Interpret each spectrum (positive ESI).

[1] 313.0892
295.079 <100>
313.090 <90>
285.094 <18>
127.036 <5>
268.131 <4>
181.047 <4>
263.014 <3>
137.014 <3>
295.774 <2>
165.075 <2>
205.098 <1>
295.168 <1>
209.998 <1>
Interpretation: Composition C12H18NaO8+; not identified further. Confidence 0.97. Eluted at 4.2 min.
Fragment ions: 127.036 C4H8NaO3+; 285.094 C11H18NaO7+; 295.079 C12H16NaO7+; 313.090 C12H18NaO8+ (precursor)

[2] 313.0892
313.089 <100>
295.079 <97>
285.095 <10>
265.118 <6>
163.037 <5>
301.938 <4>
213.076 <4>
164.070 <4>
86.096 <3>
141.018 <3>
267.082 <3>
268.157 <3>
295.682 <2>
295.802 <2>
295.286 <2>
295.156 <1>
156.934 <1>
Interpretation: Likely formula C12H18O8 ([M+Na]+, ion C12H18NaO8+). Confidence 0.95. Eluted at 4.1 min.
Fragment ions: 163.037 C7H8NaO3+; 285.095 C11H18NaO7+; 295.079 C12H16NaO7+; 313.089 C12H18NaO8+ (precursor)

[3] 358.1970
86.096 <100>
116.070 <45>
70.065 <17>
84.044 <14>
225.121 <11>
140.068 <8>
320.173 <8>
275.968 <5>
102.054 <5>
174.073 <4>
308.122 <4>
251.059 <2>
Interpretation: Likely formula C16H27N3O6 ([M+H]+, ion C16H28N3O6+). Likely class: Carboxylic acids and derivatives. Confidence 0.95. Eluted at 4.0 min.
Structure candidates for C16H27N3O6 [M+H]+, most likely first: 0.12 CCC(C)C(NC(=O)C(CO)NC(C)=O)C(=O)N1CCCC1C(=O)O (in silico); 0.88 none of these
Fragment ions: 70.065 C4H8N+; 84.044 C4H6NO+; 86.096 C5H12N+; 102.054 C4H8NO2+; 116.070 C5H10NO2+

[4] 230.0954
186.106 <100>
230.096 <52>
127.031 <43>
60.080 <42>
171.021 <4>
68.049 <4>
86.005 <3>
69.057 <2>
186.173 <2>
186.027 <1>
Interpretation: [M]+ of Ergothioneine (C9H16N3O2S); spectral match. C[N+](C)(C)C(Cc1c[nH]c(=S)[nH]1)C(=O)O Regioisomers cannot be ruled out by MS2. Compound class: Organic acids and derivatives / Carboxylic acids and derivatives. Eluted at 5.2 min.
Fragment ions: 60.080 C3H10N+ protonated trimethylamine; 86.005 C3H4NS+; 127.031 C5H7N2S+; 171.021 C6H7N2O2S+ (piece *C(Cc1c[nH]c(=S)[nH]1)C(=O)O); 186.106 C8H16N3S+; 230.096 C9H16N3O2S+ (precursor)

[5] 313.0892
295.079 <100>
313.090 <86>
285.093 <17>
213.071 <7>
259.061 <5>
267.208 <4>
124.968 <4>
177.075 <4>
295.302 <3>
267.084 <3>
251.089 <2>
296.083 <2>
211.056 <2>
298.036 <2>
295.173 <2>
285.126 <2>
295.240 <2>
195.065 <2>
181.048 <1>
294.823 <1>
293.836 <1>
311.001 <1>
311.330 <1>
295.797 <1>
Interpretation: Likely formula C12H18O8 ([M+Na]+, ion C12H18NaO8+). Confidence 0.95. Eluted at 4.2 min.
Fragment ions: 177.075 C7H13O5+; 285.093 C11H18NaO7+; 295.079 C12H16NaO7+; 313.090 C12H18NaO8+ (precursor)

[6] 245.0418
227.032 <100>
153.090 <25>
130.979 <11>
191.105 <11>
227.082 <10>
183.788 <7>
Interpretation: Likely formula C11H10O5 ([M+Na]+, ion C11H10NaO5+). Another ion of the same compound would help confirm this. Confidence 0.92. Eluted at 5.0 min.
Fragment ions: 227.032 C11H8NaO4+

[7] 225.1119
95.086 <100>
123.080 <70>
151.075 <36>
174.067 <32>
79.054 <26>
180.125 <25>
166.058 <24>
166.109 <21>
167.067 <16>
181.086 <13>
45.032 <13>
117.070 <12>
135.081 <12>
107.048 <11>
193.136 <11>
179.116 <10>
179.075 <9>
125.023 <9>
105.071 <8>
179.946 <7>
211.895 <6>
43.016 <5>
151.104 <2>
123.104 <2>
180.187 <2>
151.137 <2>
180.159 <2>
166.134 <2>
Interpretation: Composition C12H17O4+; not identified further. Confidence 0.94. Eluted at 4.9 min.
Fragment ions: 79.054 C6H7+; 95.086 C7H11+; 107.048 C7H7O+; 117.070 C9H9+; 123.080 C8H11O+; 125.023 C6H5O3+; 135.081 C9H11O+; 151.075 C9H11O2+; 174.067 C11H10O2+•; 181.086 C10H13O3+

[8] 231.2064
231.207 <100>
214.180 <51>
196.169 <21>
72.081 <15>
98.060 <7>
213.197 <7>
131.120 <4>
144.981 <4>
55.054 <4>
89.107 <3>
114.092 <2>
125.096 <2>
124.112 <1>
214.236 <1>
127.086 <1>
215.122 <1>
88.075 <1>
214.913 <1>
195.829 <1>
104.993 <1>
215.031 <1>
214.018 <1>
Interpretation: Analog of 3-hydroxylauroyl putrescine (CCCCCCCCCC(O)CC(=O)NCCCCN); mass difference -56.0626, -C4H8. Formula C12H26N2O2, [M+H]+. Suggests C4H8 fewer (shorter chain). The scaffold is a hypothesis. Eluted at 4.0 min.
Fragment ions: 55.054 C4H7+; 72.081 C4H10N+; 89.107 C4H13N2+; 98.060 C5H8NO+; 114.092 C6H12NO+; 125.096 C8H13O+; 196.169 C12H22NO+; 214.180 C12H24NO2+; 231.207 C12H27N2O2+ (precursor)

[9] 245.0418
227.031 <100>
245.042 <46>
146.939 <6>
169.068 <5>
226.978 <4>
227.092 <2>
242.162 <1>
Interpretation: Likely formula C11H10O5 ([M+Na]+, ion C11H10NaO5+). Another ion of the same compound would help confirm this. Confidence 0.92. Eluted at 5.0 min.
Fragment ions: 227.031 C11H8NaO4+; 245.042 C11H10NaO5+ (precursor)

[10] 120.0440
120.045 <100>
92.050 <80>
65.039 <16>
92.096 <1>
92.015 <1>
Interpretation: Likely formula C7H5NO ([M+H]+, ion C7H6NO+). Confidence 0.98. Eluted at 4.6 min.
Structure candidates for C7H5NO [M+H]+, most likely first: 0.41 2-Hydroxybenzonitrile, N#Cc1ccccc1O; 0.05 4-Hydroxybenzonitrile, N#Cc1ccc(O)cc1; 0.05 Anthranil, c1ccc2nocc2c1; 0.49 none of these
Fragment ions: 65.039 C5H5+; 92.050 C6H6N+; 120.045 C7H6NO+ (precursor)

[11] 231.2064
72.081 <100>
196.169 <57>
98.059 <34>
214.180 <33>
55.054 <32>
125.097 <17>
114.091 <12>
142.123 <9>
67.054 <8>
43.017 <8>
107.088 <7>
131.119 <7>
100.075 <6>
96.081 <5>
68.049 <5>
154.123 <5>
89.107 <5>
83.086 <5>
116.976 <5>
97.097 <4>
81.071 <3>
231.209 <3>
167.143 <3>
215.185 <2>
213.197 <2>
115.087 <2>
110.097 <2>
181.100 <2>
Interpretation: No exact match. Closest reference: 3-hydroxylauroyl putrescine, CCCCCCCCCC(O)CC(=O)NCCCCN ([M+H]+ 287.2693), shifted by -56.0626 (-C4H8). That gives C12H26N2O2 ([M+H]+). Reads as C4H8 fewer (shorter chain). The formula is firmer than the structure. Eluted at 4.0 min.
Fragment ions: 55.054 C4H7+; 72.081 C4H10N+; 81.071 C6H9+; 83.086 C6H11+; 89.107 C4H13N2+; 96.081 C6H10N+; 98.059 C5H8NO+; 114.091 C6H12NO+; 131.119 C6H15N2O+; 142.123 C8H16NO+; 154.123 C9H16NO+; 196.169 C12H22NO+; 214.180 C12H24NO2+

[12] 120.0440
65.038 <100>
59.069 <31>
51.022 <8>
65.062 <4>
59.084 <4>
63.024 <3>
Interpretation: Composition C7H6NO+; not identified further. Confidence 0.94. Eluted at 4.6 min.
Fragment ions: 65.038 C5H5+

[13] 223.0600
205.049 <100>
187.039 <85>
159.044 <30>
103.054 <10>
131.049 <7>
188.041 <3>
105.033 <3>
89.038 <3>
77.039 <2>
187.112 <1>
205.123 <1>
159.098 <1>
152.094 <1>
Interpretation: Likely formula C11H10O5 ([M+H]+, ion C11H11O5+). Confidence 0.99. Eluted at 4.9 min.
Structure candidates for C11H10O5 [M+H]+, most likely first: 0.13 Ochratoxin beta, CC1Cc2ccc(C(=O)O)c(O)c2C(=O)O1; 0.06 2-Succinylbenzoate, O=C(O)CCC(=O)c1ccccc1C(=O)O; 0.04 CC1(O)Cc2c(C(=O)O)ccc(C(=O)O)c21; 0.03 2-hydroxy-4-prop-2-enylbenzene-1,3-dicarboxylic acid, C=CCc1ccc(C(=O)O)c(O)c1C(=O)O; 0.03 5-hydroxy-2,3-dihydro-1H-indene-4,6-dicarboxylic acid, O=C(O)c1cc2c(c(C(=O)O)c1O)CCC2; 0.71 none of these
Fragment ions: 103.054 C8H7+; 131.049 C9H7O+; 159.044 C10H7O2+; 187.039 C11H7O3+; 205.049 C11H9O4+

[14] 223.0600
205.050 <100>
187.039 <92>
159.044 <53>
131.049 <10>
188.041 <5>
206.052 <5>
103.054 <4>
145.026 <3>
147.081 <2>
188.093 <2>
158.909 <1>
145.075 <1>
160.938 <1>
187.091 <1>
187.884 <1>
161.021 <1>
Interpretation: Likely formula C11H10O5 ([M+H]+, ion C11H11O5+). Confidence 0.99. Eluted at 5.0 min.
Structure candidates for C11H10O5 [M+H]+, most likely first: 0.13 Ochratoxin beta, CC1Cc2ccc(C(=O)O)c(O)c2C(=O)O1; 0.06 2-Succinylbenzoate, O=C(O)CCC(=O)c1ccccc1C(=O)O; 0.04 CC1(O)Cc2c(C(=O)O)ccc(C(=O)O)c21; 0.03 2-hydroxy-4-prop-2-enylbenzene-1,3-dicarboxylic acid, C=CCc1ccc(C(=O)O)c(O)c1C(=O)O; 0.03 5-hydroxy-2,3-dihydro-1H-indene-4,6-dicarboxylic acid, O=C(O)c1cc2c(c(C(=O)O)c1O)CCC2; 0.71 none of these
Fragment ions: 103.054 C8H7+; 131.049 C9H7O+; 159.044 C10H7O2+; 187.039 C11H7O3+; 205.050 C11H9O4+

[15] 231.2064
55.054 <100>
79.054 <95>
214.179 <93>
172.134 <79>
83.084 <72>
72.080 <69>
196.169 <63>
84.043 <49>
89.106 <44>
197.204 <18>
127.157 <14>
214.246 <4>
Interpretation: Tentative composition C12H27N2O2+. Confidence 0.87. Eluted at 4.1 min.
Structure candidates for C12H26N2O2 [M+H]+, most likely first: 0.11 N-(6-aminohexyl)-6-hydroxyhexanamide, NCCCCCCNC(=O)CCCCCO; 0.09 CCCCCC(O)CC(=O)NCCCCN (in silico); 0.05 CC(O)CCCCCC(=O)NCCCCN (in silico); 0.04 CCCCCCC(O)CC(=O)NCCCN (in silico); 0.71 none of these
Fragment ions: 55.054 C4H7+; 72.080 C4H10N+; 79.054 C6H7+; 89.106 C4H13N2+; 172.134 C9H18NO2+; 196.169 C12H22NO+; 214.179 C12H24NO2+

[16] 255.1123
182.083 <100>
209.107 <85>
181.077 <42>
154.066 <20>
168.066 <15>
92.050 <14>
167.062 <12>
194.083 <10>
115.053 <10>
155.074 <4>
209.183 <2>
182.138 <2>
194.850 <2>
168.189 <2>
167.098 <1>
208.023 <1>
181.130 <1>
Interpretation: Likely formula C15H14N2O2 ([M+H]+, ion C15H15N2O2+). Confidence 0.95. Eluted at 4.5 min.
Structure candidates for C15H14N2O2 [M+H]+, most likely first: 0.14 O=C(O)CCCc1nccc2c1[nH]c1ccccc12 (in silico); 0.04 CC(Cc1nccc2c1[nH]c1ccccc12)C(=O)O (in silico); 0.82 none of these
Fragment ions: 92.050 C6H6N+; 115.053 C9H7+; 182.083 C12H10N2+•; 194.083 C13H10N2+•; 209.107 C14H13N2+

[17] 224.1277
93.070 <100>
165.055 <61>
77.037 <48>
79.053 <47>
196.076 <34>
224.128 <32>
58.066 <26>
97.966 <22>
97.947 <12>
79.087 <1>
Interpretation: Composition C12H18NO3+; not identified further. Confidence 0.95. Eluted at 4.1 min.
Fragment ions: 58.066 C3H8N+; 93.070 C7H9+; 165.055 C9H9O3+; 224.128 C12H18NO3+ (precursor)

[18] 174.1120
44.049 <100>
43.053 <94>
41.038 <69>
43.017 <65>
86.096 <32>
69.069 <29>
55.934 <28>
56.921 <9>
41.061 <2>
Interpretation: [M+H]+ of N-acetyl-l-leucine (C8H15NO3); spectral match. CC(O)=NC(CC(C)C)C(=O)O Isomers are not excluded. Class: Carboxylic acids and derivatives. Eluted at 4.1 min.
Fragment ions: 41.038 C3H5+; 43.017 C2H3O+; 43.053 C3H7+; 44.049 C2H6N+; 69.069 C5H9+; 86.096 C5H12N+

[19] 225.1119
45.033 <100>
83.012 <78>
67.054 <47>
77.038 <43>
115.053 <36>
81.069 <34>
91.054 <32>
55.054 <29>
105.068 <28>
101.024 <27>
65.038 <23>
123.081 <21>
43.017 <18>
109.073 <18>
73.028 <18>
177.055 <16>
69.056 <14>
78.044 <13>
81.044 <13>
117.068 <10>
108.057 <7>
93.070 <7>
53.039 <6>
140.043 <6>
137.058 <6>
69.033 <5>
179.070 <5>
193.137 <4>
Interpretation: Likely formula C12H16O4 ([M+H]+, ion C12H17O4+). Confidence 0.95. Eluted at 4.8 min.
Fragment ions: 45.033 C2H5O+; 53.039 C4H5+; 55.054 C4H7+; 65.038 C5H5+; 67.054 C5H7+; 69.033 C4H5O+; 73.028 C3H5O2+; 77.038 C6H5+; 81.069 C6H9+; 83.012 C4H3O2+; 91.054 C7H7+; 93.070 C7H9+; 101.024 C4H5O3+; 115.053 C9H7+; 123.081 C8H11O+; 177.055 C10H9O3+; 179.070 C10H11O3+

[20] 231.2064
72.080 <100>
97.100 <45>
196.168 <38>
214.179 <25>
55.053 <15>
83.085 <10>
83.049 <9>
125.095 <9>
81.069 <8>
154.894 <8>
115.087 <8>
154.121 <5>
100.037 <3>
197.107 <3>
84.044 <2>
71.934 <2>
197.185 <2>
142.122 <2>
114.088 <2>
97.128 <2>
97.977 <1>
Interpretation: Likely formula C12H26N2O2 ([M+H]+, ion C12H27N2O2+). Confidence 0.96. Eluted at 4.0 min.
Structure candidates for C12H26N2O2 [M+H]+, most likely first: 0.13 CCCCCC(O)CC(=O)NCCCCN (in silico); 0.87 none of these
Fragment ions: 55.053 C4H7+; 72.080 C4H10N+; 83.049 C5H7O+; 83.085 C6H11+; 97.100 C7H13+; 115.087 C5H11N2O+; 214.179 C12H24NO2+

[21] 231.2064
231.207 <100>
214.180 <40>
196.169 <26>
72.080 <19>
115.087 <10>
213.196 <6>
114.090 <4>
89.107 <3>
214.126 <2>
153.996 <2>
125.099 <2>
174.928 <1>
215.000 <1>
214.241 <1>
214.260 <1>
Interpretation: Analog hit: 3-hydroxylauroyl putrescine | CCCCCCCCCC(O)CC(=O)NCCCCN | [M+H]+ | delta -56.0626 | -C4H8. So [M+H]+ of C12H26N2O2. Suggests C4H8 fewer (shorter chain). The link is tentative. Eluted at 4.0 min.
Fragment ions: 72.080 C4H10N+; 89.107 C4H13N2+; 115.087 C5H11N2O+; 196.169 C12H22NO+; 213.196 C12H25N2O+; 214.180 C12H24NO2+; 231.207 C12H27N2O2+ (precursor)

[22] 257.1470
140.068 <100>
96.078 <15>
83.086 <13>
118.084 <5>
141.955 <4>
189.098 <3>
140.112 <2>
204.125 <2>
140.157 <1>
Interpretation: Composition C10H22N2NaO4+; not identified further. Confidence 0.98. Eluted at 5.0 min.
Fragment ions: 83.086 C6H11+; 96.078 C4H11NNa+; 140.068 C5H11NNaO2+

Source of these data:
Sample origin: Aspergillus section Flavi
Instrument: Agilent Quadrupole Time-of-Flight LC/MS
Material: agar culture plugs
Extract: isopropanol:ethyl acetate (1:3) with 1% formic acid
Medium: Czapek yeast agar (CYA)
Time: 7 days
Data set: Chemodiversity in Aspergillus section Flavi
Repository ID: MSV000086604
